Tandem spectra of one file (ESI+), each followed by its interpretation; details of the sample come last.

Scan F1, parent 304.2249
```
80.0494|63 C5H6N+
90.9762|26
91.0538|24
195.1158|480
251.1784|1000 C19H23+ (loss of 2 H2O + NH3)
269.1888|400 C19H25O+ (loss of H2O + NH3)
287.1995|55 C19H27O2+ (loss of NH3)
304.2278|21 C19H30NO2+ (precursor)
```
Ion formula C19H30NO2+; adduct and structure open. (p = 0.99). Eluted at 10.1 min.

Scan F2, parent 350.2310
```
81.0695|48 C6H9+
95.0852|60 C7H11+
107.0849|45 C8H11+
133.1006|51 C10H13+
145.1006|51 C11H13+
159.1166|38
171.1158|73 C13H15+
179.1059|76 C11H15O2+
185.1313|46 C14H17+
211.1468|60
227.1778|53 C17H23+
241.1940|214 C18H25+
251.1782|257 C19H23+ (loss of CH9NO4)
255.1728|55 C18H23O+ (loss of C2H9NO3)
269.1886|712 C19H25O+ (loss of CH7NO3)
273.1841|43 C18H25O2+ (loss of C2H7NO2)
279.1732|65 C20H23O+ (loss of H9NO3)
287.1988|411 C19H27O2+ (loss of CH5NO2)
297.1831|795 C20H25O2+ (loss of 2 H2O + NH3)
315.1938|1000 C20H27O3+ (loss of H2O + NH3)
333.2042|586 C20H29O4+ (loss of NH3)
350.2314|271 C20H32NO4+ (precursor)
```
C20H32NO4+; most likely C20H28O4 as [M+NH4]+. No structure assigned. (p = 0.99). Eluted at 8.4 min.

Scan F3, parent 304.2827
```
80.0490|16 C5H6N+
86.0595|12
88.0753|88 C4H10NO+
111.0438|11
113.0593|16 C6H9O2+
118.0855|24 C5H12NO2+
122.0799|73 C4H12NO3+
153.1261|47 C10H17O+
205.1204|27
223.1313|62
241.1424|141
255.1570|63
256.2623|345 C16H34NO+ (loss of CH4O2)
304.2817|1000 C17H38NO3+ (precursor)
```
Ion formula C17H38NO3+; adduct and structure open. (p = 0.95). Eluted at 9.5 min.
Chance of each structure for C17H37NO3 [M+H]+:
  39% N,N-bis(2-hydroxyethyl)tridecan-1-amine oxide, CCCCCCCCCCCCC[N+]([O-])(CCO)CCO
  61% none of these

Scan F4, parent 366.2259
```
119.0847|205 C9H11+
173.1315|235 C13H17+
187.1469|200 C14H19+
189.0901|189 C12H13O2+
225.1633|196 C17H21+
243.1729|538 C17H23O+
257.1886|250 C18H25O+
261.1839|251 C17H25O2+
267.1732|295 C19H23O+ (loss of CH9NO4)
271.1677|418 C18H23O2+ (loss of C2H9NO3)
285.1825|757 C19H25O2+ (loss of CH7NO3)
289.1776|315 C18H25O3+ (loss of C2H7NO2)
295.1688|335 C20H23O2+ (loss of H9NO3)
299.1206|247
303.1566|201 C18H23O4+ (loss of C2H9NO)
303.1933|340 C19H27O3+ (loss of CH5NO2)
313.1777|790 C20H25O3+ (loss of 2 H2O + NH3)
331.1514|196
331.1886|1000 C20H27O4+ (loss of H2O + NH3)
343.1098|844
349.1622|255
349.1996|423 C20H29O5+ (loss of NH3)
```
C20H32NO5+; most likely C20H28O5 as [M+NH4]+. No structure assigned. (p = 0.99). Eluted at 7.1 min.

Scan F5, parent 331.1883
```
95.0851|72 C7H11+
119.0851|62 C9H11+
145.1004|54 C11H13+
151.0747|336 C9H11O2+
161.0957|55 C11H13O+
173.0952|70 C12H13O+
175.1110|57 C12H15O+
191.1055|70
211.1111|70 C15H15O+
215.1064|62
221.1145|56
225.1269|58 C16H17O+
225.1627|76
253.1210|54
253.1573|80 C18H21O+ (loss of C2H6O3)
267.1729|224 C19H23O+ (loss of CH2O2 + H2O)
271.1677|135
277.1570|69 C20H21O+ (loss of 3 H2O)
285.1831|132 C19H25O2+ (loss of CH2O2)
295.1673|290 C20H23O2+ (loss of 2 H2O)
313.1777|1000 C20H25O3+ (loss of H2O)
331.1864|116 C20H27O4+ (precursor)
```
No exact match. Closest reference: 5,9-dimethyltetracyclo[11.2.1.0,.0,]hexadecane-5,14-dicarboxylic acid, CC1(C(=O)O)CCCC2(C)C3CCC4CC3(CCC12)CC4C(=O)O ([M+H-H2O]+ 317.2111), shifted by +13.9793 (+O -H2). 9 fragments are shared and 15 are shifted. That gives C20H27O4+. The formula is firmer than the structure. Eluted at 7.2 min.

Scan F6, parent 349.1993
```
95.0853|108 C7H11+
107.0849|73 C8H11+
119.0849|87 C9H11+
145.1004|76 C11H13+
147.1162|73 C11H15+
157.1007|99 C12H13+
159.1163|83 C12H15+
161.0953|233 C11H13O+
165.0905|78 C10H13O2+
175.1110|93 C12H15O+
183.1158|76 C14H15+
197.1315|106 C15H17+
239.1781|86 C18H23+
257.1890|80 C18H25O+ (loss of C2H4O4)
267.1725|164 C19H23O+ (loss of CH6O4)
271.1674|45 C18H23O2+ (loss of C2H6O3)
285.1830|408 C19H25O2+ (loss of CH2O2 + H2O)
295.1674|89 C20H23O2+ (loss of 3 H2O)
313.1778|371 C20H25O3+ (loss of 2 H2O)
331.1525|70
331.1887|1000 C20H27O4+ (loss of H2O)
349.1977|71 C20H29O5+ (precursor)
```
Ion formula C20H29O5+; adduct and structure open. (p = 1.00) Possibly an in-source product of F4. Eluted at 7.1 min.

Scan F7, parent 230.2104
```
81.0696|118 C6H9+
83.0853|28
93.0694|37
95.0851|216 C7H11+
97.1008|24
107.0851|47 C8H11+
109.1008|47 C8H13+
121.1006|85 C9H13+
135.1163|64 C10H15+ (loss of C3H13NO2)
177.1629|81 C13H21+ (loss of 2 H2O + NH3)
213.1840|1000 C13H25O2+ (loss of NH3)
```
C13H28NO2+; most likely C13H24O2 as [M+NH4]+. No structure assigned. Likely class: Organooxygen compounds. (p = 0.96). Eluted at 9.5 min.
Chance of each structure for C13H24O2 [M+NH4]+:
  8% 11-methyldodecane-2,10-dione, CC(=O)CCCCCCCC(=O)C(C)C
  5% tridecane-2,12-dione, CC(=O)CCCCCCCCCC(C)=O
  87% none of these

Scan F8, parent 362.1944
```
123.0798|92 C8H11O+
135.0797|135 C9H11O+
137.0956|58 C9H13O+
147.0797|115 C10H11O+
149.0954|235 C10H13O+
151.0746|105 C9H11O2+
161.0953|601 C11H13O+
163.0747|146 C10H11O2+
163.1108|70 C11H15O+
165.0902|68 C10H13O2+
169.0854|81 C9H13O3+
173.1318|106 C13H17+
175.0745|188 C11H11O2+
193.0850|279 C11H13O3+
253.1575|235 C18H21O+
271.1678|130 C18H23O2+ (loss of C2H5NO3)
281.1520|194 C19H21O2+ (loss of CH7NO3)
299.1624|1000 C19H23O3+ (loss of CH5NO2)
317.1733|100 C19H25O4+ (loss of CH3NO)
327.1573|134 C20H23O4+ (loss of H2O + NH3)
345.1682|686 C20H25O5+ (loss of NH3)
362.1960|151 C20H28NO5+ (precursor)
```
C20H28NO5+; most likely C20H24O5 as [M+NH4]+. No structure assigned. (p = 0.97). Eluted at 6.8 min.

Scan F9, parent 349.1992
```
157.1007|99 C12H13+
159.1161|90 C12H15+
183.1161|115 C14H15+
185.0949|92 C13H13O+
187.1109|102 C13H15O+
197.1314|87 C15H17+
201.1263|97 C14H17O+
225.1263|89
225.1625|92 C17H21+
227.1423|102 C16H19O+
239.1780|266 C18H23+
249.1622|123 C19H21+
257.1891|205 C18H25O+ (loss of C2H4O4)
267.1726|520 C19H23O+ (loss of CH6O4)
271.1687|145 C18H23O2+ (loss of C2H6O3)
285.1831|624 C19H25O2+ (loss of CH2O2 + H2O)
295.1671|339 C20H23O2+ (loss of 3 H2O)
303.1932|150 C19H27O3+ (loss of CH2O2)
313.1778|1000 C20H25O3+ (loss of 2 H2O)
331.1515|106
331.1886|505 C20H27O4+ (loss of H2O)
349.2003|173 C20H29O5+ (precursor)
```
Ion formula C20H29O5+; adduct and structure open. (p = 1.00). Eluted at 6.8 min.

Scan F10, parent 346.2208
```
83.0853|115 C6H11+
90.9763|112
95.0852|105 C7H11+
99.0800|259 C6H11O+
107.0851|183 C8H11+
109.0644|108 C7H9O+
111.0436|466 C6H7O2+
115.0384|227 C5H7O3+
121.1005|155 C9H13+
125.0956|112 C8H13O+
129.0539|286 C6H9O3+
139.0382|137 C7H7O3+
139.1110|100 C9H15O+
149.0951|217 C10H13O+
153.0904|116 C9H13O2+
167.1059|241 C10H15O2+
171.0647|613 C8H11O4+
195.1010|151
199.0957|99 C10H15O4+
209.1154|225
227.1270|1000 C12H19O4+
311.1842|97 C17H27O5+ (loss of H2O + NH3)
```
C17H32NO6+; most likely C17H28O6 as [M+NH4]+. No structure assigned. (p = 0.97). Eluted at 10.1 min.

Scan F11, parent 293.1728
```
93.0696|123 C7H9+
95.0851|69 C7H11+
109.1006|90 C8H13+
121.1008|69 C9H13+
125.0592|108
135.0797|70 C9H11O+
145.1004|273 C11H13+
149.0950|122 C10H13O+
153.0540|305
159.1165|91 C12H15+
163.1110|115 C11H15O+
173.0953|85 C12H13O+
201.1633|80 C15H21+ (loss of C2H4O4)
205.1214|80
211.1470|83 C16H19+ (loss of CH6O4)
215.1419|71 C15H19O+ (loss of C2H6O3)
229.1577|193 C16H21O+ (loss of CH2O2 + H2O)
233.1519|131 C15H21O2+ (loss of C2H4O2)
247.1680|1000 C16H23O2+ (loss of CH2O2)
257.1522|251 C17H21O2+ (loss of 2 H2O)
275.1623|852 C17H23O3+ (loss of H2O)
293.1727|737 C17H25O4+ (precursor)
```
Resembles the [M+H]+ spectrum of a known compound (CC(C(=O)O)=C1CCC2(C)CCC(O)C(C)C2C1=O, m/z 267.1591); the precursor differs by +C2H2. (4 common, 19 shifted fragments) That gives C17H24O4 ([M+H]+). The scaffold is a hypothesis. Eluted at 7.2 min.

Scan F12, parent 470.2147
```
89.0592|26
105.0692|40
133.0640|23
256.0952|25
284.0904|196 C16H14NO4+
286.1049|38
300.0847|94 C16H14NO5+
314.0997|182 C17H16NO5+
330.1467|43
332.1259|35
334.1434|31
358.1417|172 C23H20NO3+
359.1497|94
372.1213|81 C23H18NO4+ (loss of C3H14O3)
374.1733|298 C24H24NO3+ (loss of C2H8O4)
386.1356|177 C24H20NO4+ (loss of C2H12O3)
387.1454|147 C24H21NO4+•
402.1679|1000 C25H24NO4+ (loss of CH8O3)
420.1787|884 C25H26NO5+ (loss of CH6O2)
```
C26H32NO7+; most likely C26H31NO7 as [M+H]+. No structure assigned. (p = 0.96). Eluted at 10.0 min.

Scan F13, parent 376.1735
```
181.1002|40 C14H13+
209.0954|42 C15H13O+
221.1314|32
223.0742|36
225.1257|75 C16H17O+
235.1113|35
239.1415|84 C17H19O+
249.1262|83 C18H17O+
251.1418|169 C18H19O+
253.1215|71 C17H17O2+
267.1365|265 C18H19O2+
269.1524|70 C18H21O2+
277.1212|92 C19H17O2+ (loss of CH9NO4)
279.1374|125 C19H19O2+ (loss of CH7NO4)
281.1156|48 C18H17O3+ (loss of C2H9NO3)
285.1477|53 C18H21O3+ (loss of C2H5NO3)
295.1315|415 C19H19O3+ (loss of CH7NO3)
297.1472|42 C19H21O3+ (loss of CH5NO3)
313.1417|197 C19H21O4+ (loss of CH5NO2)
323.1256|184 C20H19O4+ (loss of 2 H2O + NH3)
341.1370|1000 C20H21O5+ (loss of H2O + NH3)
359.1473|798 C20H23O6+ (loss of NH3)
```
C20H26NO6+; most likely C20H22O6 as [M+NH4]+. No structure assigned. (p = 0.96). Eluted at 7.3 min.

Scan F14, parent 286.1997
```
95.0851|37
107.0851|24
109.1008|88 C8H13+
135.0795|80 C9H11O+
137.0954|57 C9H13O+
139.0746|66 C8H11O2+
149.1322|68 C11H17+
151.1475|64 C11H19+
167.1060|34
167.1421|45 C11H19O+
173.1317|25
175.1477|36
191.1422|68 C13H19O+ (loss of C2H9NO3)
193.1577|83 C13H21O+ (loss of C2H7NO3)
195.0995|23
195.1371|1000 C12H19O2+ (loss of C3H9NO2)
219.1367|23
223.1681|147 C14H23O2+ (loss of CH5NO2)
237.1480|68 C14H21O3+ (loss of CH7NO)
255.1581|30
269.1734|882 C15H25O4+ (loss of NH3)
```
Ion formula C15H28NO4+; adduct and structure open. (p = 1.00). Eluted at 9.8 min.

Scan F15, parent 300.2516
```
81.0697|114 C6H9+
91.0539|22
93.0698|36
95.0851|132 C7H11+
97.0645|72 C6H9O+
107.0852|66 C8H11+
109.1006|39
111.0794|30
121.1008|43 C9H13+
123.1163|24
133.1011|40
135.1159|79 C10H15+
137.1312|21
147.1163|72 C11H15+
149.1320|37
189.1618|21
212.2001|24
224.1898|22
229.1949|57 C17H25+ (loss of H9NO3)
247.2039|23
265.2151|1000 C17H29O2+ (loss of H2O + NH3)
283.1667|21
```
C17H34NO3+; most likely C17H30O3 as [M+NH4]+. No structure assigned. (p = 0.96). Eluted at 9.7 min.

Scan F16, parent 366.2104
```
87.0437|34
113.0591|72 C6H9O2+
131.0698|22
133.0487|159 C5H9O4+
163.0958|58 C7H15O4+
175.0594|1000 C7H11O5+
177.0388|44 C6H9O6+
191.0904|20
209.1005|45 C8H17O6+
325.1756|233
```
Ion formula C16H32NO8+; adduct and structure open. (p = 0.93). Eluted at 10.1 min.

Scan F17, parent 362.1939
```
97.0644|35
121.0640|29
145.1001|28
149.0590|29
149.0956|27
173.0954|68 C12H13O+
189.0903|31
201.0901|30
235.1470|29
239.1419|42 C17H19O+
243.1733|78 C17H23O+
253.1574|101 C18H21O+
255.1728|29
263.1409|47 C19H19O+ (loss of CH9NO4)
271.1678|89 C18H23O2+ (loss of C2H5NO3)
281.1520|268 C19H21O2+ (loss of CH7NO3)
283.1670|34
299.1624|641 C19H23O3+ (loss of CH5NO2)
309.1466|112 C20H21O3+ (loss of 2 H2O + NH3)
317.1730|47 C19H25O4+ (loss of CH3NO)
327.1574|1000 C20H23O4+ (loss of H2O + NH3)
345.1680|425 C20H25O5+ (loss of NH3)
```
C20H28NO5+; most likely C20H24O5 as [M+NH4]+. No structure assigned. (p = 0.93). Eluted at 7.9 min.

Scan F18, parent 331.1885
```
95.0854|27
109.1005|26
119.0850|21
121.1006|21
129.0543|25
147.1161|20
151.0747|889 C9H11O2+
201.1268|54 C14H17O+
225.1281|22
256.9921|20
257.1893|28
267.1737|38
271.1671|29
285.1828|141 C19H25O2+ (loss of CH2O2)
303.1939|1000 C19H27O3+ (loss of CO)
313.1781|37
327.9711|24
```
Ion formula C20H27O4+; adduct and structure open. (p = 0.99). Eluted at 8.7 min.

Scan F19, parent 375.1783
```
81.0696|42 C6H9+
95.0852|101 C7H11+
121.0645|57 C8H9O+
137.0591|38
157.1008|54 C12H13+
159.0803|51 C11H11O+
203.0699|81 C12H11O3+
205.0845|36
213.0909|40 C14H13O2+
215.1061|41 C14H15O2+
241.1578|138 C17H21O+
251.1419|89 C18H19O+
269.1526|264 C18H21O2+
279.1367|114 C19H19O2+ (loss of C2H8O4)
297.1468|294 C19H21O3+ (loss of C2H6O3)
307.1319|37
315.1573|117 C19H23O4+ (loss of C2H4O2)
325.1417|265 C20H21O4+ (loss of CH6O2)
329.1733|130 C20H25O4+ (loss of CH2O2)
343.1152|37
343.1523|1000 C20H23O5+ (loss of CH4O)
357.1682|118 C21H25O5+ (loss of H2O)
```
Ion formula C21H27O6+; adduct and structure open. (p = 1.00). Eluted at 7.8 min.

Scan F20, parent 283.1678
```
81.0697|72 C6H9+
93.0697|39
95.0853|100 C7H11+
97.0645|44 C6H9O+
107.0851|43 C8H11+
109.1009|102 C8H13+
117.0695|64 C9H9+
119.0853|41 C9H11+
121.1007|46 C9H13+
133.1006|21
135.1163|38
137.0956|690 C9H13O+
145.0642|1000 C10H9O+
183.1012|87
215.1785|44
251.2003|107
265.2153|22
283.1678|279 C19H23O2+ (precursor)
```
Ion formula C19H23O2+; adduct and structure open. (p = 1.00). Eluted at 9.6 min.

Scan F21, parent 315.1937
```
95.0849|58 C7H11+
107.0850|68 C8H11+
119.0850|65 C9H11+
133.1005|62 C10H13+
135.0799|65 C9H11O+
149.0957|65 C10H13O+
157.1004|77 C12H13+
159.0797|66 C11H11O+
159.1164|71 C12H15+
161.0959|104 C11H13O+
175.1114|72 C12H15O+
185.0953|61 C13H13O+
187.1110|60 C13H15O+
199.1108|92 C14H15O+
213.1256|87 C15H17O+
237.1630|112 C18H21+ (loss of C2H6O3)
251.1777|67 C19H23+ (loss of CH2O2 + H2O)
255.1731|199 C18H23O+ (loss of C2H4O2)
269.1883|252 C19H25O+ (loss of CH2O2)
279.1723|134 C20H23O+ (loss of 2 H2O)
297.1829|1000 C20H25O2+ (loss of H2O)
315.1941|357 C20H27O3+ (precursor)
```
Ion formula C20H27O3+; adduct and structure open. (p = 1.00). Eluted at 7.2 min.

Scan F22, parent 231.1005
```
91.9121|35
105.0693|53 C8H9+
121.0986|42
131.8491|32
133.0641|49 C9H9O+ (loss of C5H6O2)
160.0876|62
161.0956|64 C11H13O+ (loss of C3H2O2)
167.1330|35
172.0875|281 C12H12O+•
175.0757|45
175.1108|910 C12H15O+ (loss of C2O2)
187.1100|53 C13H15O+ (loss of CO2)
188.0822|413 C12H12O2+•
190.8359|33
194.1943|34
203.1055|1000 C13H15O2+ (loss of CO)
213.0898|42 C14H13O2+ (loss of H2O)
231.1014|344 C14H15O3+ (precursor)
```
Ion formula C14H15O3+; adduct and structure open. (p = 1.00). Eluted at 9.0 min.

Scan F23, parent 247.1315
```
91.9105|21
124.0866|31
149.0597|36
169.1004|534 C13H13+ (loss of C2H6O3)
171.0796|101 C12H11O+ (loss of C3H8O2)
183.1162|222 C14H15+ (loss of CH2O2 + H2O)
187.1104|113 C13H15O+ (loss of C2H4O2)
193.1003|76 C15H13+ (loss of 3 H2O)
196.0870|26
211.1108|1000 C15H15O+ (loss of 2 H2O)
229.1216|321 C15H17O2+ (loss of H2O)
247.1315|984 C15H19O3+ (precursor)
```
Ion formula C15H19O3+; adduct and structure open. (p = 1.00). Eluted at 8.6 min.

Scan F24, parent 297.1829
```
119.0851|112 C9H11+
159.1163|77 C12H15+
161.0955|188 C11H13O+
163.0748|80 C10H11O2+
171.0799|69 C12H11O+
173.0955|76 C12H13O+
185.0949|114 C13H13O+
187.1106|100 C13H15O+
195.1163|77 C15H15+
199.1115|104 C14H15O+ (loss of C6H10O)
213.1262|89 C15H17O+ (loss of C5H8O)
223.1109|82 C16H15O+ (loss of C4H10O)
232.9272|247
237.1256|77 C17H17O+ (loss of C3H8O)
237.1622|121 C18H21+ (loss of C2H4O2)
239.1430|78 C17H19O+ (loss of C3H6O)
250.9372|174
255.1733|256 C18H23O+ (loss of C2H2O)
264.1487|97 C19H20O+•
269.1885|105 C19H25O+ (loss of CO)
279.1731|188 C20H23O+ (loss of H2O)
297.1834|1000 C20H25O2+ (precursor)
```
Ion formula C20H25O2+; adduct and structure open. (p = 1.00). Eluted at 7.2 min.

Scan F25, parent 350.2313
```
109.1009|52 C8H13+
159.1168|46 C12H15+
171.1166|227 C13H15+
175.1102|57 C12H15O+
185.1313|57 C14H17+
187.1472|192 C14H19+
207.0642|246 C11H11O4+
225.1633|53 C17H21+
227.1444|51
227.1788|1000 C17H23+
231.1371|47 C15H19O2+
241.1936|118 C18H25+
255.1737|57 C18H23O+ (loss of C2H9NO3)
269.1532|66 C18H21O2+ (loss of C2H11NO2)
269.1894|140 C19H25O+ (loss of CH7NO3)
287.1662|63
287.1984|401 C19H27O2+ (loss of CH5NO2)
297.1832|198 C20H25O2+ (loss of 2 H2O + NH3)
315.1573|187
315.1947|370 C20H27O3+ (loss of H2O + NH3)
333.1672|112
333.2047|210 C20H29O4+ (loss of NH3)
```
C20H32NO4+; most likely C20H28O4 as [M+NH4]+. No structure assigned. (p = 0.99). Eluted at 8.0 min.
Chance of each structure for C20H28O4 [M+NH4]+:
  15% Gibberellin A12, C=C1CC23CC1CCC2C1(C)CCCC(C)(C(=O)O)C1C3C(=O)O
  8% CC1=CCCC2(C)C1CC1OC(=O)CC3(O)C4(C)OC4CC2C13C
  6% CC1=CCCC2(C)OC2CC2C(CC(C)=CCC1)OC(=O)C21CO1
  3% CC12CCC3C4(C)CCCC5(C)C(=O)OC(C54)C(O)C3(CC1=O)C2
  68% none of these

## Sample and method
Source given for the study: environmental samples
Mass spectrometer: Q Exactive
This injection: setting: Amazon rain-forest soil; method: C18 reverse phase, positive mode, Q Exactive; material: soil dissolved organic matter; extract: solid phase extraction (PPL), methanol
Study: Soil DOM
